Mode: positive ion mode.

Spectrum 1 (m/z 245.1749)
79.054 6 C6H7+
81.070 24 C6H9+
83.049 3 C5H7O+
83.086 27 C6H11+
85.065 4 C5H9O+
91.054 4 C7H7+
93.070 26 C7H9+
95.086 15 C7H11+
97.065 15 C6H9O+
97.101 11 C7H13+
99.080 3 C6H11O+
107.086 22 C8H11+
109.101 10 C8H13+
111.080 12 C7H11O+
117.070 4 C9H9+
121.101 14 C9H13+
123.117 4 C9H15+
125.096 10 C8H13O+
125.132 3 C9H17+
131.085 4 C10H11+
133.101 6 C10H13+
135.117 11 C10H15+
149.133 100 C11H17+ (C2H8O4 lost)
159.117 22 C12H15+ (CH10O4 lost)
167.143 50 C11H19O+ (C2H6O3 lost)
177.127 16 C12H17O+ (CH8O3 lost)
189.112 5
195.138 8 C12H19O2+ (CH6O2 lost)
199.169 7 C12H23O2+ (CH2O2 lost)
213.148 3 C12H21O3+ (CH4O lost)
227.144 2
231.159 5 C12H23O4+ (CH2 lost)
245.175 52 C13H25O4+ precursor
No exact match. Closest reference: Dodecanedioic acid, O=C(O)CCCCCCCCCCC(=O)O ([M+H]+ 231.1591), shifted by +14.0157 (+CH2). Ion C13H25O4+, neutral C13H24O4. Likely change: one more CH2 (methylated form or homolog). The scaffold is a hypothesis. It comes off at 577 s.

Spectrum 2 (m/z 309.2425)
79.055 14 C6H7+
81.070 23 C6H9+
91.054 11 C7H7+
93.070 21 C7H9+
95.049 15 C6H7O+
95.086 23 C7H11+
97.065 10 C6H9O+
97.101 9 C7H13+
99.081 29 C6H11O+
105.070 12 C8H9+
107.086 20 C8H11+
109.101 13 C8H13+
119.086 13 C9H11+
121.101 18 C9H13+
123.080 11 C8H11O+
125.096 11 C8H13O+
131.086 8 C10H11+
133.101 13 C10H13+
135.117 12 C10H15+
137.096 12 C9H13O+
139.112 9 C9H15O+
145.101 10 C11H13+
147.117 11 C11H15+
151.112 20 C10H15O+
161.132 10 C12H17+
165.128 13 C11H17O+
179.143 8 C12H19O+
207.101 8
209.154 12 C13H21O2+
221.153 9 C14H21O2+ (C5H12O lost)
263.201 9 C17H27O2+ (C2H6O lost)
273.185 10
277.181 16
277.216 100 C18H29O2+ (CH4O lost)
291.196 32
309.243 45 C19H33O3+ precursor
Composition C19H33O3+; not identified further. Confidence 1.00. It comes off at 577 s.

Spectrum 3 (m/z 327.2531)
79.055 21 C6H7+
81.070 50 C6H9+
83.086 15 C6H11+
85.101 57 C6H13+
93.070 42 C7H9+
95.086 56 C7H11+
97.065 15 C6H9O+
97.101 24 C7H13+
98.984 25
99.081 20 C6H11O+
105.070 14 C8H9+
107.086 31 C8H11+
109.101 23 C8H13+
111.117 13 C8H15+
113.096 63 C7H13O+
119.086 20 C9H11+
121.101 100 C9H13+
131.086 20 C10H11+
133.101 16 C10H13+
135.117 17 C10H15+
139.112 89 C9H15O+
141.128 19 C9H17O+
147.117 20 C11H15+
149.096 31 C10H13O+
151.112 14 C10H15O+
155.107 29 C9H15O2+
165.128 16 C11H17O+
167.107 19 C10H15O2+
183.138 43 C11H19O2+
217.144 41 C11H21O4+
249.186 13 C16H25O2+ (C3H10O2 lost)
277.181 12
277.216 100 C18H29O2+ (CH6O2 lost)
291.196 26
295.227 48 C18H31O3+ (CH4O lost)
309.242 50 C19H33O3+ (H2O lost)
Ion C19H35O4+, likely [M+H]+ of C19H34O4; structure open. Likely class: Fatty Acyls. Confidence 0.95. It comes off at 578 s.

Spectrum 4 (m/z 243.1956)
79.054 7 C6H7+
81.070 59 C6H9+
83.086 52 C6H11+
85.065 5 C5H9O+
91.054 5 C7H7+
93.070 10 C7H9+
95.086 100 C7H11+
97.065 4 C6H9O+
97.101 40 C7H13+
105.070 6 C8H9+
107.086 16 C8H11+
109.101 68 C8H13+
111.080 9 C7H11O+
111.117 6 C8H15+
115.112 7 C7H15O+
119.086 11 C9H11+
121.101 9 C9H13+
123.081 5
123.117 36 C9H15+
125.096 5 C8H13O+
133.101 16 C10H13+
135.117 5
137.133 11 C10H17+
147.117 11 C11H15+ (C3H12O3 lost)
149.133 7 C11H17+ (C3H10O3 lost)
161.133 30 C12H17+ (C2H10O3 lost)
171.117 5
179.143 14
179.179 22 C13H23+ (CH2O2 + H2O lost)
189.128 11
189.164 25 C14H21+ (3 H2O lost)
197.190 6 C13H25O+ (CH2O2 lost)
207.138 4
207.174 6 C14H23O+ (2 H2O lost)
225.185 5 C14H25O2+ (H2O lost)
243.197 55 C14H27O3+ precursor
Level 3: related to the [M+H-H2O]+ ion of Brassylic acid, O=C(O)CCCCCCCCCCCC(=O)O, with +CH4 (+16.0313 Da). Ion formula C14H27O3+. Treat the relationship as a lead only. It comes off at 581 s.

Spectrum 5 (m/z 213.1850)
79.054 11 C6H7+
81.070 79 C6H9+
83.086 17 C6H11+
85.065 43 C5H9O+
88.076 2
93.070 21 C7H9+
95.086 64 C7H11+
97.065 5 C6H9O+
97.101 15 C7H13+
99.081 15 C6H11O+
103.076 2
107.086 30 C8H11+
109.101 20 C8H13+
111.081 5 C7H11O+
111.117 5 C8H15+
113.096 12 C7H13O+
121.101 34
123.117 30 C9H15+ (C4H10O2 lost)
125.096 5 C8H13O+ (C5H12O lost)
127.112 2
130.123 3
131.126 5
135.117 26 C10H15+ (C3H10O2 lost)
137.133 8 C10H17+ (C3H8O2 lost)
139.112 3
149.133 5 C11H17+ (C2H8O2 lost)
151.148 2
153.128 2
163.148 4 C12H19+ (CH6O2 lost)
177.164 30 C13H21+ (2 H2O lost)
181.159 3
195.175 13 C13H23O+ (H2O lost)
213.185 100 C13H25O2+ precursor
Ion C13H25O2+, likely [M+H]+ of C13H24O2; structure open. Confidence 0.91. It comes off at 586 s.

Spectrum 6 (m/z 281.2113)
79.055 8 C6H7+
81.070 41 C6H9+
83.086 12 C6H11+
85.065 14 C5H9O+
91.054 7 C7H7+
93.070 18 C7H9+
95.049 9 C6H7O+
95.086 58 C7H11+
97.065 7 C6H9O+
97.101 11 C7H13+
99.081 9 C6H11O+
105.070 9 C8H9+
107.086 24 C8H11+
109.101 42 C8H13+
119.086 11 C9H11+
121.101 23 C9H13+
123.081 8 C8H11O+
123.117 15 C9H15+
133.101 16 C10H13+
135.117 21 C10H15+
137.096 10 C9H13O+
139.112 7 C9H15O+
145.101 7 C11H13+
147.117 15 C11H15+
149.133 11 C11H17+
151.112 12 C10H15O+
161.133 13 C12H17+
163.148 7 C12H19+
187.148 6 C14H19+ (C3H10O3 lost)
217.195 12 C16H25+ (CH2O2 + H2O lost)
235.206 9 C16H27O+ (CH2O2 lost)
245.191 7 C17H25O+ (2 H2O lost)
253.217 62 C16H29O2+ (CO lost)
263.165 13
263.201 34 C17H27O2+ (H2O lost)
281.211 100 C17H29O3+ precursor
Composition C17H29O3+; not identified further. Confidence 1.00. It comes off at 587 s.

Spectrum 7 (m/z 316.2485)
79.055 5 C6H7+
81.070 20 C6H9+
83.086 9 C6H11+
93.070 7 C7H9+
95.086 48 C7H11+
97.101 9 C7H13+
99.080 5 C6H11O+
106.086 7
107.086 13 C8H11+
109.101 35 C8H13+
113.096 5 C7H13O+
121.101 36 C9H13+
123.081 7 C8H11O+
123.117 17 C9H15+
125.096 35 C8H13O+
133.101 6 C10H13+
135.117 12 C10H15+
139.112 8 C9H15O+
147.117 10 C11H15+
159.102 5 C8H15O3+
161.133 5 C12H17+
163.149 4 C12H19+
171.102 4 C9H15O3+
189.112 22 C9H17O4+
189.164 6 C14H21+
203.128 6 C10H19O4+
203.180 100 C15H23+
207.174 8 C14H23O+
213.164 4 C16H21+
221.190 17 C15H25O+ (C2H9NO3 lost)
231.175 5 C16H23O+ (CH11NO3 lost)
249.185 17 C16H25O2+ (CH9NO2 lost)
253.216 10 C16H29O2+ (CH5NO2 lost)
267.196 14 C16H27O3+ (CH7NO lost)
281.212 28 C17H29O3+ (H2O + NH3 lost)
299.222 6 C17H31O4+ (NH3 lost)
Composition C17H34NO4+; not identified further. Confidence 1.00. It comes off at 590 s.

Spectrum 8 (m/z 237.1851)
81.070 9 C6H9+
83.086 5 C6H11+
91.054 5 C7H7+
93.070 9 C7H9+
95.049 5 C6H7O+
95.086 14 C7H11+
97.065 4 C6H9O+
105.070 9 C8H9+
107.086 12 C8H11+
109.065 4 C7H9O+
109.101 11 C8H13+
119.086 12 C9H11+
121.101 16 C9H13+
123.081 8 C8H11O+
131.086 5
133.101 9 C10H13+
135.117 11 C10H15+
137.096 11 C9H13O+
145.101 13
147.117 5 C11H15+ (C4H10O2 lost)
149.023 8
149.096 100 C10H13O+ (C5H12O lost)
151.111 4 C10H15O+ (C5H10O lost)
159.117 9 C12H15+ (C3H10O2 lost)
161.133 18 C12H17+ (C3H8O2 lost)
163.039 19
163.112 22 C11H15O+ (C4H10O lost)
173.096 6
177.091 6
177.164 5 C13H21+ (C2H4O2 lost)
179.143 7 C12H19O+ (C3H6O lost)
191.107 27
201.164 24 C15H21+ (2 H2O lost)
219.139 6
219.174 16 C15H23O+ (H2O lost)
237.183 18 C15H25O2+ precursor
Composition C15H25O2+; not identified further. Confidence 1.00. It comes off at 592 s.

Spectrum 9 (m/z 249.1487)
85.065 90 C5H9O+
121.028 14 C7H5O2+
135.080 4
147.080 4
149.060 100 C9H9O2+
161.096 4
175.112 18 C12H15O+ (C3H6O2 lost)
189.127 5 C13H17O+ (C2H4O2 lost)
217.123 16 C14H17O2+ (CH4O lost)
249.148 15 C15H21O3+ precursor
Composition C15H21O3+; not identified further. Confidence 1.00. It comes off at 593 s.

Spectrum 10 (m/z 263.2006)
79.054 11 C6H7+
81.070 29 C6H9+
83.086 8 C6H11+
91.054 12 C7H7+
93.070 23 C7H9+
95.086 40 C7H11+
97.065 11 C6H9O+
105.034 7 C7H5O+
105.070 13 C8H9+
107.086 31 C8H11+
109.065 8 C7H9O+
109.101 25 C8H13+
111.080 8 C7H11O+
119.086 16 C9H11+
121.101 35 C9H13+
123.081 29 C8H11O+
123.117 10 C9H15+
133.065 11 C9H9O+
133.101 15 C10H13+
135.117 23 C10H15+
137.096 25 C9H13O+
145.101 9 C11H13+
147.117 17 C11H15+
149.132 14 C11H17+
151.112 20 C10H15O+
161.133 14 C12H17+
165.128 13 C11H17O+ (C6H10O lost)
175.148 7 C13H19+ (C4H8O2 lost)
179.143 8 C12H19O+ (C5H8O lost)
185.133 6 C14H17+ (C3H10O2 lost)
187.148 7 C14H19+ (C3H8O2 lost)
217.195 23 C16H25+ (CH2O2 lost)
227.180 17 C17H23+ (2 H2O lost)
235.206 44 C16H27O+ (CO lost)
245.190 23 C17H25O+ (H2O lost)
263.201 100 C17H27O2+ precursor
Composition C17H27O2+; not identified further. Confidence 1.00. It comes off at 595 s.

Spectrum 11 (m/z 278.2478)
79.054 19 C6H7+
81.070 94 C6H9+
83.086 15 C6H11+
91.054 11 C7H7+
93.070 39 C7H9+
95.086 100 C7H11+
105.070 10 C8H9+
107.086 36 C8H11+
109.101 47 C8H13+
114.092 10 C6H12NO+
119.086 14 C9H11+
121.101 37 C9H13+
123.117 27 C9H15+
128.107 9 C7H14NO+
131.086 18 C10H11+
133.101 15 C10H13+
135.080 8 C9H11O+
135.117 36 C10H15+
137.132 16 C10H17+
145.101 18 C11H13+
147.117 15 C11H15+
149.133 28 C11H17+
151.148 10 C11H19+
159.117 21
161.133 15 C12H17+
163.112 9 C11H15O+
163.148 31 C12H19+
173.133 20
177.164 19 C13H21+
187.148 9
233.226 9 C17H29+ (CH3NO lost)
243.211 49 C18H27+ (H2O + NH3 lost)
260.165 13
260.205 8
261.222 67 C18H29O+ (NH3 lost)
278.249 24 C18H32NO+ precursor
Composition C18H32NO+; not identified further. Confidence 0.96. It comes off at 596 s.

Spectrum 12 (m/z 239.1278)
81.070 3 C6H9+
83.086 7 C6H11+
95.049 2 C6H7O+
95.086 4 C7H11+
105.034 3
109.065 2 C7H9O+
109.101 3 C8H13+
121.101 3 C9H13+
123.080 2 C8H11O+
125.060 5
133.101 4 C10H13+
137.060 23
147.117 3 C11H15+ (C2H4O4 lost)
151.112 5
161.133 4 C12H17+ (CH2O4 lost)
163.075 3
165.055 17
165.128 4 C11H17O+ (C2H2O3 lost)
175.112 4 C12H15O+ (CH2O2 + H2O lost)
193.122 100 C12H17O2+ (CH2O2 lost)
197.153 2
221.117 96 C13H17O3+ (H2O lost)
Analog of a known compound (CC(C(=O)O)=C1CCC2(C)CCC(O)C(C)C2C1=O); mass difference -28.0313, -C2H4. That gives C13H18O4 ([M+H]+). Treat the relationship as a lead only. It comes off at 596 s.

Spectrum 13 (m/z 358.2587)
79.054 6 C6H7+
81.070 16 C6H9+
93.070 8 C7H9+
95.049 22 C6H7O+
95.086 19 C7H11+
105.070 8 C8H9+
107.086 12 C8H11+
109.065 24 C7H9O+
109.101 18 C8H13+
119.086 14 C9H11+
121.101 17 C9H13+
123.081 26 C8H11O+
123.117 10 C9H15+
133.101 9 C10H13+
135.117 9 C10H15+
137.096 18 C9H13O+
147.081 6 C10H11O+
147.117 7 C11H15+
149.096 15 C10H13O+
151.076 14 C9H11O2+
161.133 7 C12H17+
165.091 26 C10H13O2+
179.107 6 C11H15O2+
201.112 8 C10H17O4+
207.102 12
227.179 12 C17H23+
229.195 6 C17H25+
245.190 14 C17H25O+
263.201 56 C17H27O2+ (C2H9NO3 lost)
273.185 27 C18H25O2+ (CH11NO3 lost)
291.196 100 C18H27O3+ (CH9NO2 lost)
309.206 46 C18H29O4+ (CH7NO lost)
317.173 7
323.222 13 C19H31O4+ (H2O + NH3 lost)
327.217 23 C18H31O5+ (CH5N lost)
341.233 8 C19H33O5+ (NH3 lost)
Composition C19H36NO5+; not identified further. Confidence 1.00. It comes off at 596 s.

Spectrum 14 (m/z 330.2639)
81.070 5 C6H9+
83.086 3
93.070 4
95.049 2
95.086 6 C7H11+
97.101 2
99.080 6 C6H11O+
107.086 4
109.101 4 C8H13+
119.086 2
121.101 4
125.096 2
127.112 2
133.101 3
135.117 5 C10H15+
141.127 12 C9H17O+
145.101 2
147.117 2
151.112 3
153.127 2
161.133 3
163.112 3
169.122 7 C10H17O2+
179.143 2
231.211 3
259.206 3
268.263 3
269.267 22
277.216 30 C18H29O2+ (2 H2O + NH3 lost)
295.227 100 C18H31O3+ (H2O + NH3 lost)
Ion C18H36NO4+, likely [M+NH4]+ of C18H32O4; structure open. Confidence 0.99. It comes off at 596 s.
Ranked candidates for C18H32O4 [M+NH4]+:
- CCCCCC(=O)CCCC(=O)CCCCCCCC(=O)O (in silico) 0.07
- not listed 0.93

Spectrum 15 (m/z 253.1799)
95.049 4 C6H7O+
97.028 9 C5H5O2+
99.044 3
109.101 2
113.060 2
123.044 9 C7H7O2+
137.096 3
141.055 50 C7H9O3+
151.112 4 C10H15O+
179.107 19 C11H15O2+ (C4H10O lost)
197.117 100 C11H17O3+ (C4H8 lost)
253.180 15 C15H25O3+ precursor
Ion C15H25O3+, likely [M+H]+ of C15H24O3; structure open. Confidence 0.94. It comes off at 599 s.
Ranked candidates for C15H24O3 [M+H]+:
- 5,7-ditert-butyl-8-oxabicyclo[3.2.1]octane-3,6-dione, CC(C)(C)C1C(=O)C2(C(C)(C)C)CC(=O)CC1O2 0.09
- CC(C)(C)CC(=O)C=CC=CC(=O)OC(C)(C)C (in silico) 0.04
- not listed 0.87

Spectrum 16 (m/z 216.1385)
81.070 7 C6H9+
91.054 24 C7H7+
107.049 2
141.070 3
143.086 3
145.065 3
159.117 24 C12H15+ (C2H3NO lost)
169.101 5 C13H13+ (CH5NO lost)
186.128 12 C13H16N+ (CH2O lost)
187.112 100 C13H15O+ (CH3N lost)
216.139 62 C14H18NO+ precursor
Ion C14H18NO+, likely [M+H]+ of C14H17NO; structure open. Confidence 0.88. It comes off at 600 s.

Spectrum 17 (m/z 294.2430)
79.054 8 C6H7+
81.070 15 C6H9+
83.086 5 C6H11+
85.101 20 C6H13+
89.060 100
91.054 6 C7H7+
93.070 14 C7H9+
95.086 17 C7H11+
97.065 4
99.080 36 C6H11O+
105.070 7 C8H9+
107.070 7
107.086 9 C8H11+
109.101 6 C8H13+
111.080 5 C7H11O+
119.086 10 C9H11+
121.101 11 C9H13+
133.086 23
133.101 8 C10H13+
135.117 11 C10H15+
137.132 4
145.101 8 C11H13+
147.117 4 C11H15+
149.133 5 C11H17+
151.097 72
151.112 20 C10H15O+
161.133 23 C12H17+
163.112 10 C11H15O+
175.148 6 C13H19+
179.143 26 C12H19O+
196.170 18 C12H22NO+ (C6H10O lost)
241.195 7 C18H25+ (2 H2O + NH3 lost)
259.206 11 C18H27O+ (H2O + NH3 lost)
277.215 15
277.239 10
294.243 8 C18H32NO2+ precursor
Composition C18H32NO2+; not identified further. Confidence 0.91. It comes off at 601 s.

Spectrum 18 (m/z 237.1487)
81.070 17 C6H9+
83.086 8 C6H11+
93.070 15 C7H9+
95.049 7 C6H7O+
95.086 27 C7H11+
105.070 20 C8H9+
107.086 23 C8H11+
109.065 9 C7H9O+
109.101 19 C8H13+
111.080 7 C7H11O+
119.086 20 C9H11+
121.101 22 C9H13+
123.081 14 C8H11O+
127.075 17 C7H11O2+
131.086 9 C10H11+
133.101 14 C10H13+
135.081 13 C9H11O+
135.117 12 C10H15+
145.101 20 C11H13+ (C3H8O3 lost)
147.117 7 C11H15+ (C3H6O3 lost)
149.096 15 C10H13O+ (C4H8O2 lost)
149.133 11 C11H17+ (C3H4O3 lost)
153.091 46 C9H13O2+ (C5H8O lost)
159.117 18 C12H15+ (C2H6O3 lost)
161.133 36 C12H17+ (C2H4O3 lost)
163.112 9 C11H15O+ (C3H6O2 lost)
173.133 18 C13H17+ (CH2O2 + H2O lost)
175.148 18 C13H19+ (CH2O3 lost)
177.164 10
179.143 8 C12H19O+ (C2H2O2 lost)
191.143 12 C13H19O+ (CH2O2 lost)
201.164 42
209.154 19 C13H21O2+ (CO lost)
219.138 27 C14H19O2+ (H2O lost)
219.174 34
237.149 100 C14H21O3+ precursor
Composition C14H21O3+; not identified further. Confidence 1.00. It comes off at 602 s.

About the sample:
Source given for the study: environmental samples
Mass spectrometer: Q Exactive
Run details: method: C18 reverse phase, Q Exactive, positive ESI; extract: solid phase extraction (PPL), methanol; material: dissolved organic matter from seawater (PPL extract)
Dataset: Lab ETNP 2017 and 2018
